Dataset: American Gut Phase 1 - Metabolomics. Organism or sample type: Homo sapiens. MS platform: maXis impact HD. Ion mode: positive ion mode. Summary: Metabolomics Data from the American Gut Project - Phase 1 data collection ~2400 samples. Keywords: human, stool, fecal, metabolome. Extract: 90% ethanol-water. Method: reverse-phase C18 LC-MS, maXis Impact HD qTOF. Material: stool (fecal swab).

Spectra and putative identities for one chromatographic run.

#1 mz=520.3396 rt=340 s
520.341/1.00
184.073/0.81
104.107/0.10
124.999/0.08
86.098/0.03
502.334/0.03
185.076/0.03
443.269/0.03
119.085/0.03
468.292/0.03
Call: LPC 18:2, C26H50NO7P, [M+H]+; lysophosphatidylcholine by its class-specific fragments.
Assigned peaks: 104.107 C5H14NO+ | 124.999 C2H6O4P+ | 184.073 C5H15NO4P+ | 520.341 C26H51NO7P+ (precursor)

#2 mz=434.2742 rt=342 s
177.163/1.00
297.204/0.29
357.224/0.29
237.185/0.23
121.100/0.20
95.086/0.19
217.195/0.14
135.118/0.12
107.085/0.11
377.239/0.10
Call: C21H40NO8+; most likely C21H36O8 as [M+NH4]+. No structure assigned. Class: Carboxylic acids and derivatives.
Chance of each structure for C21H36O8 [M+NH4]+: [7-acetyloxy-4,4-bis(3-acetyloxypropyl)heptyl] acetate, CC(=O)OCCCC(CCCOC(C)=O)(CCCOC(C)=O)CCCOC(C)=O 15% | [(2S,3S,4R)-2,3,4-triacetyloxytridecyl] acetate, CCCCCCCCCC(OC(C)=O)C(OC(C)=O)C(COC(C)=O)OC(C)=O 11% | not listed 74%
Assigned peaks: 95.086 C7H11+ | 107.085 C8H11+ | 177.163 C13H21+ | 217.195 C16H25+ | 237.185 C15H25O2+

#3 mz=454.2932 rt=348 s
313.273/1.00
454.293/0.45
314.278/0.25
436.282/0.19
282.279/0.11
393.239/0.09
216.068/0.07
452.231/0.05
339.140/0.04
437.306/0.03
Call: [M+H]+ of LPE 16:0, C21H44NO7P (rule-based lipid annotation). Branching and the place of the chain on the backbone are not determined.
Assigned peaks: 282.279 C18H36NO+ | 313.273 C19H37O3+ | 393.239 C19H38O6P+ | 436.282 C21H43NO6P+ | 454.293 C21H45NO7P+ (precursor)

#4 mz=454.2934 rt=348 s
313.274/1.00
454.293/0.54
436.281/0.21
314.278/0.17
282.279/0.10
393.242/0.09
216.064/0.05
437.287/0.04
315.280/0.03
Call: lysophosphatidylethanolamine; LPE 16:0; C21H44NO7P; [M+H]+. The spectrum gives chain length, not branching or attachment site.
Assigned peaks: 436.281 C21H43NO6P+ | 454.293 C21H45NO7P+ (precursor)

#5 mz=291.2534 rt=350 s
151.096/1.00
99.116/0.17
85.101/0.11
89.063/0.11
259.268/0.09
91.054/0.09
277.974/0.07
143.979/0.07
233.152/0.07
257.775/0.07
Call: C16H35O4+; most likely C16H34O4 as [M+H]+. No structure assigned.
Chance of each structure for C16H34O4 [M+H]+: 2-[2-(2-decoxyethoxy)ethoxy]ethanol, CCCCCCCCCCOCCOCCOCCO 44% | not listed 56%
Assigned peaks: 85.101 C6H13+ | 91.054 C7H7+ | 99.116 C7H15+ | 151.096 C6H15O4+

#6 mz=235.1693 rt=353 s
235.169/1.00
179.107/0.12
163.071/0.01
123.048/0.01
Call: C15H23O2+; most likely C15H22O2 as [M+H]+. No structure assigned.
Chance of each structure for C15H22O2 [M+H]+: 3,5-Ditert-butyl-4-hydroxybenzaldehyde, CC(C)(C)c1cc(C=O)cc(C(C)(C)C)c1O 30% | not listed 70%
Assigned peaks: 179.107 C11H15O2+ | 235.169 C15H23O2+ (precursor)

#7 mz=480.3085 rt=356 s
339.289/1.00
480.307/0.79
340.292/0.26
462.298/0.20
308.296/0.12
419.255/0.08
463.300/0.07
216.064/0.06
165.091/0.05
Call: LPE 18:1, C23H46NO7P, [M+H]+; lysophosphatidylethanolamine by its class-specific fragments.
Assigned peaks: 165.091 C10H13O2+ | 339.289 C21H39O3+ | 419.255 C21H40O6P+ | 462.298 C23H45NO6P+ | 480.307 C23H47NO7P+ (precursor)

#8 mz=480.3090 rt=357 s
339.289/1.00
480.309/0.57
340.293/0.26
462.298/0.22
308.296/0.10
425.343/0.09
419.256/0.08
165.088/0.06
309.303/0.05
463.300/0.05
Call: Lipid: LPE 18:1 (C23H46NO7P, [M+H]+).
Assigned peaks: 339.289 C21H39O3+ | 462.298 C23H45NO6P+ | 480.309 C23H47NO7P+ (precursor)

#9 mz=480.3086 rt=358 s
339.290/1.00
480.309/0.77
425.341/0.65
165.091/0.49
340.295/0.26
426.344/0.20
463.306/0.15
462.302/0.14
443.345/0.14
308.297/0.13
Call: Fragments are those of a lysophosphatidylethanolamine. Mass fits LPE 18:1, C23H46NO7P, as [M+H]+. The chain is known only by its carbons and double bonds.
Assigned peaks: 165.091 C10H13O2+ | 480.309 C23H47NO7P+ (precursor)

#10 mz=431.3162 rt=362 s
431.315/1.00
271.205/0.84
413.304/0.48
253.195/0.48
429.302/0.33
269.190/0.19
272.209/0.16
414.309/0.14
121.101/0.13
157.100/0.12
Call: C27H43O4+; most likely C27H42O4 as [M+H]+. No structure assigned. Class: Steroids and steroid derivatives.
Assigned peaks: 121.101 C9H13+ | 157.100 C12H13+ | 253.195 C19H25+ | 269.190 C19H25O+ | 271.205 C19H27O+ | 413.304 C27H41O3+ | 431.315 C27H43O4+ (precursor)

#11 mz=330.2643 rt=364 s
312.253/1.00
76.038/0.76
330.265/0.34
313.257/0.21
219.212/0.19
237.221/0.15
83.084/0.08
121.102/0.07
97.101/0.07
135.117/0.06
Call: [M+H]+ of 3-hydroxyhexadecanoyl glycine (C18H35NO4); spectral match. CCCCCCCCCCCCCC(O)CC(=O)NCC(=O)O The spectrum does not place double bonds or branches. (Organic acids and derivatives > Carboxylic acids and derivatives).
Assigned peaks: 76.038 C2H6NO2+ | 83.084 C6H11+ | 97.101 C7H13+ | 237.221 C16H29O+ | 312.253 C18H34NO3+ | 330.265 C18H36NO4+ (precursor)

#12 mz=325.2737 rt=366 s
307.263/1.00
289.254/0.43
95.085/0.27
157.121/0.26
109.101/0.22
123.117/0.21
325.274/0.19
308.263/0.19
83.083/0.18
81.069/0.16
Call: The ion is C20H37O3+.
Assigned peaks: 81.069 C6H9+ | 95.085 C7H11+ | 109.101 C8H13+ | 123.117 C9H15+ | 157.121 C9H17O2+ | 307.263 C20H35O2+ | 325.274 C20H37O3+ (precursor)

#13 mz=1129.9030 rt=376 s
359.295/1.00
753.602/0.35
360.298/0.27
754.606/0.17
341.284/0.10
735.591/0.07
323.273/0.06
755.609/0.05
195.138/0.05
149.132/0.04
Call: No confident match or formula.

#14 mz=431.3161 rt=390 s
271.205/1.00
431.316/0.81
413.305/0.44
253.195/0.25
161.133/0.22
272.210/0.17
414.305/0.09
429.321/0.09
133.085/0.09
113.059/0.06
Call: C27H43O4+; most likely C27H42O4 as [M+H]+. No structure assigned. Class: Steroids and steroid derivatives.
Assigned peaks: 113.059 C6H9O2+ | 161.133 C12H17+ | 253.195 C19H25+ | 271.205 C19H27O+ | 431.316 C27H43O4+ (precursor)

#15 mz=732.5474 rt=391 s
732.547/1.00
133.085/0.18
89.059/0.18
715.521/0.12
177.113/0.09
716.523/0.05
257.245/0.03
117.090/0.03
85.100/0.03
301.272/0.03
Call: C36H78NO13+; most likely C36H74O13 as [M+NH4]+. No structure assigned. Class: Organooxygen compounds.
Chance of each structure for C36H74O13 [M+NH4]+: CCCCCCCCCCCCOCCOCCOCCOCCOCCOCCOCCOCCOCCOCCOCCOCCO 42% | not listed 58%
Assigned peaks: 85.100 C6H13+ | 89.059 C4H9O2+ | 117.090 C6H13O2+ | 133.085 C6H13O3+ | 301.272 C18H37O3+ | 732.547 C36H78NO13+ (precursor)

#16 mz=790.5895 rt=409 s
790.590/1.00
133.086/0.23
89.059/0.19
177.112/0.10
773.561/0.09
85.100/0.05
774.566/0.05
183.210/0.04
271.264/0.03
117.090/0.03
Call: C39H84NO14+; most likely C39H80O14 as [M+NH4]+. No structure assigned. Class: Organooxygen compounds.
Chance of each structure for C39H80O14 [M+NH4]+: CCCCCCCCCCCCCOCCOCCOCCOCCOCCOCCOCCOCCOCCOCCOCCOCCOCCO 37% | CC(C)CCCCCCCCCCOCCOCCOCCOCCOCCOCCOCCOCCOCCOCCOCCOCCOCCO 6% | not listed 57%
Assigned peaks: 85.100 C6H13+ | 89.059 C4H9O2+ | 117.090 C6H13O2+ | 133.086 C6H13O3+ | 177.112 C8H17O4+ | 183.210 C13H27+ | 773.561 C39H81O14+ | 790.590 C39H84NO14+ (precursor)

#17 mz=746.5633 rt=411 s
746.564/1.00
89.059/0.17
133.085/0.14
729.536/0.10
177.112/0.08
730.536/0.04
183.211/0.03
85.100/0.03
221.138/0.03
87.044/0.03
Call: C37H80NO13+; most likely C37H76O13 as [M+NH4]+. No structure assigned. Class: Organooxygen compounds.
Chance of each structure for C37H76O13 [M+NH4]+: CCCCCCCCCCCCCOCCOCCOCCOCCOCCOCCOCCOCCOCCOCCOCCOCCO 34% | CC(C)CCCCCCCCCCOCCOCCOCCOCCOCCOCCOCCOCCOCCOCCOCCOCCO 6% | not listed 60%
Assigned peaks: 87.044 C4H7O2+ | 89.059 C4H9O2+ | 133.085 C6H13O3+ | 177.112 C8H17O4+ | 183.211 C13H27+ | 221.138 C10H21O5+ | 729.536 C37H77O13+ | 746.564 C37H80NO13+ (precursor)

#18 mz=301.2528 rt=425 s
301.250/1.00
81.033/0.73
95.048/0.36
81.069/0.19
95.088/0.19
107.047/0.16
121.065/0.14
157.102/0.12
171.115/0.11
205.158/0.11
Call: The ion is C21H33O+.
Chance of each structure for C21H32O [M+H]+: Allylestrenol, C=CCC1(O)CCC2C3CCC4=CCCCC4C3CCC21C 47% | 2-[(1E,8Z,11Z)-heptadeca-1,8,11-trienyl]furan, CCCCCC=CCC=CCCCCCC=Cc1ccco1 15% | not listed 38%
Assigned peaks: 81.033 C5H5O+ | 81.069 C6H9+ | 95.048 C6H7O+ | 121.065 C8H9O+ | 205.158 C14H21O+ | 301.250 C21H33O+ (precursor)

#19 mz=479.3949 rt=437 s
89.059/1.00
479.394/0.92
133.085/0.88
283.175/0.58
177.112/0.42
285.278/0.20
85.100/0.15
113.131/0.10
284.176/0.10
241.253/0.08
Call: C26H55O7+; most likely C26H54O7 as [M+H]+. No structure assigned. Class: Organooxygen compounds.
Chance of each structure for C26H54O7 [M+H]+: 3,6,9,12,15,18-Hexaoxadotriacontan-1-ol, CCCCCCCCCCCCCCOCCOCCOCCOCCOCCOCCO 47% | not listed 53%
Assigned peaks: 113.131 C8H17+ | 241.253 C16H33O+ | 285.278 C18H37O2+ | 479.394 C26H55O7+ (precursor)

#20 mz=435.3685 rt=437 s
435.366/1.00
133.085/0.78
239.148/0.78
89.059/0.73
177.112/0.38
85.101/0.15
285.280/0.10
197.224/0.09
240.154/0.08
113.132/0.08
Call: C24H51O6+; most likely C24H50O6 as [M+H]+. No structure assigned. Class: Organooxygen compounds.
Chance of each structure for C24H50O6 [M+H]+: CCCCCCCCCCCCCCOCCOCCOCCOCCOCCO 47% | not listed 53%
Assigned peaks: 85.101 C6H13+ | 113.132 C8H17+ | 239.148 C10H23O6+ | 435.366 C24H51O6+ (precursor)

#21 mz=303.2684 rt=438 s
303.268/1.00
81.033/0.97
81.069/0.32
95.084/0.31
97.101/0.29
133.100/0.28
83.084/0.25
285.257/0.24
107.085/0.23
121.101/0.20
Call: The ion is C21H35O+.
Chance of each structure for C21H34O [M+H]+: 2-[(8Z,11Z)-heptadeca-8,11-dienyl]furan, CCCCCC=CCC=CCCCCCCCc1ccco1 11% | not listed 89%
Assigned peaks: 81.033 C5H5O+ | 81.069 C6H9+ | 95.084 C7H11+ | 97.101 C7H13+ | 107.085 C8H11+ | 121.101 C9H13+ | 133.100 C10H13+ | 285.257 C21H33+ | 303.268 C21H35O+ (precursor)

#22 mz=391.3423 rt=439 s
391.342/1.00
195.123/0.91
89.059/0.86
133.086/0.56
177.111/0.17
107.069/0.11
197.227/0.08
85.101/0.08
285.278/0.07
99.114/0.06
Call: C22H47O5+; most likely C22H46O5 as [M+H]+. No structure assigned. Class: Organooxygen compounds.
Chance of each structure for C22H46O5 [M+H]+: 2-[2-[2-(2-tetradecoxyethoxy)ethoxy]ethoxy]ethanol, CCCCCCCCCCCCCCOCCOCCOCCOCCO 48% | not listed 52%
Assigned peaks: 85.101 C6H13+ | 107.069 C4H11O3+ | 195.123 C8H19O5+ | 285.278 C18H37O2+ | 391.342 C22H47O5+ (precursor)

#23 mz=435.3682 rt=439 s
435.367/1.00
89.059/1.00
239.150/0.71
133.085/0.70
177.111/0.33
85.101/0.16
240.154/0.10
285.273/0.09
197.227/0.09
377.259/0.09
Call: C24H51O6+; most likely C24H50O6 as [M+H]+. No structure assigned. Class: Organooxygen compounds.
Chance of each structure for C24H50O6 [M+H]+: CCCCCCCCCCCCCCOCCOCCOCCOCCOCCO 47% | not listed 53%
Assigned peaks: 85.101 C6H13+ | 197.227 C14H29+ | 435.367 C24H51O6+ (precursor)

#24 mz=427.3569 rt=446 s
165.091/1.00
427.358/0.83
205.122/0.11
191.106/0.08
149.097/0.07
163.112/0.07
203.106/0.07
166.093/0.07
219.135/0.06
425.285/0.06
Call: The ion is C29H47O2+. Class: Prenol lipids.
Chance of each structure for C29H46O2 [M+H]+: CC(C)=CCCC(C)=CCCC(C)CCCC1(C)CCc2c(C)c(O)c(C)c(C)c2O1 35% | not listed 65%
Assigned peaks: 149.097 C10H13O+ | 165.091 C10H13O2+ | 191.106 C12H15O2+ | 203.106 C13H15O2+ | 205.122 C13H17O2+ | 427.358 C29H47O2+ (precursor)

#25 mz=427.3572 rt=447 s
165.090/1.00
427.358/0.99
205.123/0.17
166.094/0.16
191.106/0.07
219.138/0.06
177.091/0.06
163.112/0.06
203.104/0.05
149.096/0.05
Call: The ion is C29H47O2+. Class: Prenol lipids.
Chance of each structure for C29H46O2 [M+H]+: CC(C)=CCCC(C)=CCCC(C)CCCC1(C)CCc2c(C)c(O)c(C)c(C)c2O1 35% | not listed 65%
Assigned peaks: 149.096 C10H13O+ | 165.090 C10H13O2+ | 177.091 C11H13O2+ | 191.106 C12H15O2+ | 219.138 C14H19O2+ | 427.358 C29H47O2+ (precursor)

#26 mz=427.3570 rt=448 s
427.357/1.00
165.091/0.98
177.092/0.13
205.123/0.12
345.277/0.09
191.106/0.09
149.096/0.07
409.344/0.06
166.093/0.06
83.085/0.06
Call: The ion is C29H47O2+. Class: Prenol lipids.
Chance of each structure for C29H46O2 [M+H]+: CC(C)=CCCC(C)=CCCC(C)CCCC1(C)CCc2c(C)c(O)c(C)c(C)c2O1 43% | C=CC(C(C)CCC=C(C)CCCC(C)C)C1(C)CCc2c(C)c(O)c(C)c(C)c2O1 5% | CC(C)=CCCC(C)=CCCC(C)=CCCC(C)CCc1c(C)c(O)c(C)c(C)c1O 3% | not listed 49%
Assigned peaks: 83.085 C6H11+ | 149.096 C10H13O+ | 165.091 C10H13O2+ | 191.106 C12H15O2+ | 205.123 C13H17O2+ | 345.277 C23H37O2+ | 409.344 C29H45O+ | 427.357 C29H47O2+ (precursor)

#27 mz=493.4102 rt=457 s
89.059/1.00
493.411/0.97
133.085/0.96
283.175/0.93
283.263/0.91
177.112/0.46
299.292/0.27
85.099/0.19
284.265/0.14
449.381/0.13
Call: C27H57O7+; most likely C27H56O7 as [M+H]+. No structure assigned. Class: Organooxygen compounds.
Chance of each structure for C27H56O7 [M+H]+: CCCCCCCCCCCCCCCOCCOCCOCCOCCOCCOCCO 45% | not listed 55%
Assigned peaks: 283.175 C12H27O7+ | 449.381 C25H53O6+ | 493.411 C27H57O7+ (precursor)

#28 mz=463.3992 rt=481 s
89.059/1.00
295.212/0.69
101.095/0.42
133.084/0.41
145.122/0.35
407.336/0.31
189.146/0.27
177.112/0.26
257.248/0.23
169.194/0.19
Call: C26H55O6+; most likely C26H54O6 as [M+H]+. No structure assigned. Class: Organooxygen compounds.
Chance of each structure for C26H54O6 [M+H]+: CCCCCCCCCCCCOCCOCCOCCOCCOCCOCCCC 48% | not listed 52%
Assigned peaks: 101.095 C6H13O+ | 145.122 C8H17O2+ | 169.194 C12H25+ | 407.336 C22H47O6+

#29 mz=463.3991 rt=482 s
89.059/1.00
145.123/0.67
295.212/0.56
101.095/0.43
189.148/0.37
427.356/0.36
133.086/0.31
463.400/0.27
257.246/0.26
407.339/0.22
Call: C26H55O6+; most likely C26H54O6 as [M+H]+. No structure assigned. Class: Organooxygen compounds.
Chance of each structure for C26H54O6 [M+H]+: CCCCCCCCCCCCOCCOCCOCCOCCOCCOCCCC 48% | not listed 52%
Assigned peaks: 101.095 C6H13O+ | 189.148 C10H21O3+ | 257.246 C16H33O2+ | 463.400 C26H55O6+ (precursor)

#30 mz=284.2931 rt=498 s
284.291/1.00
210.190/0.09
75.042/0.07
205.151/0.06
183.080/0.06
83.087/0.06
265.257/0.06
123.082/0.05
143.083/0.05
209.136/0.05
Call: Unknown.
